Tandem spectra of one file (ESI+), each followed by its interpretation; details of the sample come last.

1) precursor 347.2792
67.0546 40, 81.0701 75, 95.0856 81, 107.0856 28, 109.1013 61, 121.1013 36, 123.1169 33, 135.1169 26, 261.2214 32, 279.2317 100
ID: C19H39O5+; most likely C19H38O5 as [M+H]+. No structure assigned. Likely class: Fatty Acyls. RT = 212 s.
Possible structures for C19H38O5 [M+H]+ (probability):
0.04 methyl 9,10,18-trihydroxyoctadecanoate, COC(=O)CCCCCCCC(O)C(O)CCCCCCCCO
0.04 9,18-dihydroxy-10-methoxyoctadecanoic acid, COC(CCCCCCCCO)C(O)CCCCCCCC(=O)O
0.04 10,18-dihydroxy-9-methoxyoctadecanoic acid, COC(CCCCCCCC(=O)O)C(O)CCCCCCCCO
0.88 something else

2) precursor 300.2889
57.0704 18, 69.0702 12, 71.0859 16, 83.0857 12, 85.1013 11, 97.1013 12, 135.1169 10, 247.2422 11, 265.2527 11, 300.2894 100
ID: Ion formula C18H38NO2+; adduct and structure open. RT = 212 s

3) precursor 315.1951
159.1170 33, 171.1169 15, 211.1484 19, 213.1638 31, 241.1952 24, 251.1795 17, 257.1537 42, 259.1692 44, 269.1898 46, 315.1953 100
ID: Ion formula C20H27O3+; adduct and structure open. RT = 216 s

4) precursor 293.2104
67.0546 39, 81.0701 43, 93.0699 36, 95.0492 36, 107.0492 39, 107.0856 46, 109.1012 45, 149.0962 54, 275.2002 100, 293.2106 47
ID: Ion formula C18H29O3+; adduct and structure open. Likely class: Fatty Acyls. RT = 216 s

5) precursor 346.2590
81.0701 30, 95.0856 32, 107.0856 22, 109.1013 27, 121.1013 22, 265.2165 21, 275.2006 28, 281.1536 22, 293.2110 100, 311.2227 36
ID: C18H36NO5+; most likely C18H32O5 as [M+NH4]+. No structure assigned. RT = 217 s

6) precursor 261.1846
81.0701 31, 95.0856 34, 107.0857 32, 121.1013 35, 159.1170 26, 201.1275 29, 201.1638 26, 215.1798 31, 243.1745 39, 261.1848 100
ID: Ion formula C17H25O2+; adduct and structure open. RT = 218 s

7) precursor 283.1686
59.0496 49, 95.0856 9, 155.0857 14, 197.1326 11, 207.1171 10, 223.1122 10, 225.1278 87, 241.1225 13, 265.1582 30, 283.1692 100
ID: Ion formula C19H23O2+; adduct and structure open. RT = 218 s

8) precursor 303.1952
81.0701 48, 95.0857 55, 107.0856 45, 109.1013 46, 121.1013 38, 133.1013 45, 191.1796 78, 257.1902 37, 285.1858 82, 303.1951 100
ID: Ion formula C19H27O3+; adduct and structure open. RT = 219 s

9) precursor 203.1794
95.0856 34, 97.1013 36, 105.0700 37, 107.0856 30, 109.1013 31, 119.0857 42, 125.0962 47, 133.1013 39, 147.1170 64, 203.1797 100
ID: Ion formula C15H23+; adduct and structure open. RT = 220 s

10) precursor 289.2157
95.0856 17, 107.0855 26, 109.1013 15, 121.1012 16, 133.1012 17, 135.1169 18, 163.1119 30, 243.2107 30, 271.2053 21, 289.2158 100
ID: Ion formula C19H29O2+; adduct and structure open. RT = 220 s

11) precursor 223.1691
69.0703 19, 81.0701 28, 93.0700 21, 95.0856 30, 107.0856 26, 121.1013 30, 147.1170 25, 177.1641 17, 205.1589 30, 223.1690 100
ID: Ion formula C14H23O2+; adduct and structure open. RT = 220 s

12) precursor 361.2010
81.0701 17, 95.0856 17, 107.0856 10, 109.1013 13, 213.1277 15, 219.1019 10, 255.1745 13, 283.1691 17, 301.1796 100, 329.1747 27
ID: Ion formula C21H29O5+; adduct and structure open. Likely class: Prenol lipids. RT = 221 s

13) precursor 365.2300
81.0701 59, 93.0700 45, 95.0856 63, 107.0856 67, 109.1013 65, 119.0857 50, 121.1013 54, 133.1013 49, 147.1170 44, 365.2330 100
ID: Tentative composition C21H33O5+. RT = 222 s

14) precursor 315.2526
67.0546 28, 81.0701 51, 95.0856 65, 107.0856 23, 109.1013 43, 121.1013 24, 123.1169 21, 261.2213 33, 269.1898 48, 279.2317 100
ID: C18H35O4+; most likely C18H34O4 as [M+H]+. No structure assigned. Likely class: Fatty Acyls. RT = 222 s

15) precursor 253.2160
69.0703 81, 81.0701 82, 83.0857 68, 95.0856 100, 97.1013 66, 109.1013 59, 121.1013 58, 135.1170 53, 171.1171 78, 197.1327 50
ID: Ion formula C16H29O2+; adduct and structure open. RT = 222 s

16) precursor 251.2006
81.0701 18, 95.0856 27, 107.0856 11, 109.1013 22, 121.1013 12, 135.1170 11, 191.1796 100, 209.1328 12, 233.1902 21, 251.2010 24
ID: C16H27O2+; most likely C16H26O2 as [M+H]+. No structure assigned. RT = 224 s.
Possible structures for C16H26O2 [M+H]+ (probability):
0.23 Sclareolide, CC1(C)CCCC2(C)C1CCC1(C)OC(=O)CC12
0.77 something else

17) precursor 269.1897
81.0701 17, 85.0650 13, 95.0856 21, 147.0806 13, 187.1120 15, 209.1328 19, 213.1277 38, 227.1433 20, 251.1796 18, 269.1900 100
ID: Ion formula C19H25O+; adduct and structure open. RT = 224 s

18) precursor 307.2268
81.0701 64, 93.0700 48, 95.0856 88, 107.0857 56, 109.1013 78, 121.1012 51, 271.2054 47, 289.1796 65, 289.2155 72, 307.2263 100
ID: Ion formula C19H31O3+; adduct and structure open. RT = 224 s

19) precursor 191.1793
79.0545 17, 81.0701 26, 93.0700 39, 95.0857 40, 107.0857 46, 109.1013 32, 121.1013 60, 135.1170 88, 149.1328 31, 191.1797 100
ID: Ion formula C14H23+; adduct and structure open. RT = 225 s

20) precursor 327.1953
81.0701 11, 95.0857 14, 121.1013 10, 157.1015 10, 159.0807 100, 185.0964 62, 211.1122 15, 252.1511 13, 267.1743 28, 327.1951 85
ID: Ion formula C21H27O3+; adduct and structure open. RT = 225 s

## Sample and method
Source given for the study: environmental samples
MS platform: Q Exactive
Preparation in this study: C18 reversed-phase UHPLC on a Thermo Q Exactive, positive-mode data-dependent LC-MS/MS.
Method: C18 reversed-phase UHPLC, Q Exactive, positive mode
Study: EMP 500 Metabolomics
MassIVE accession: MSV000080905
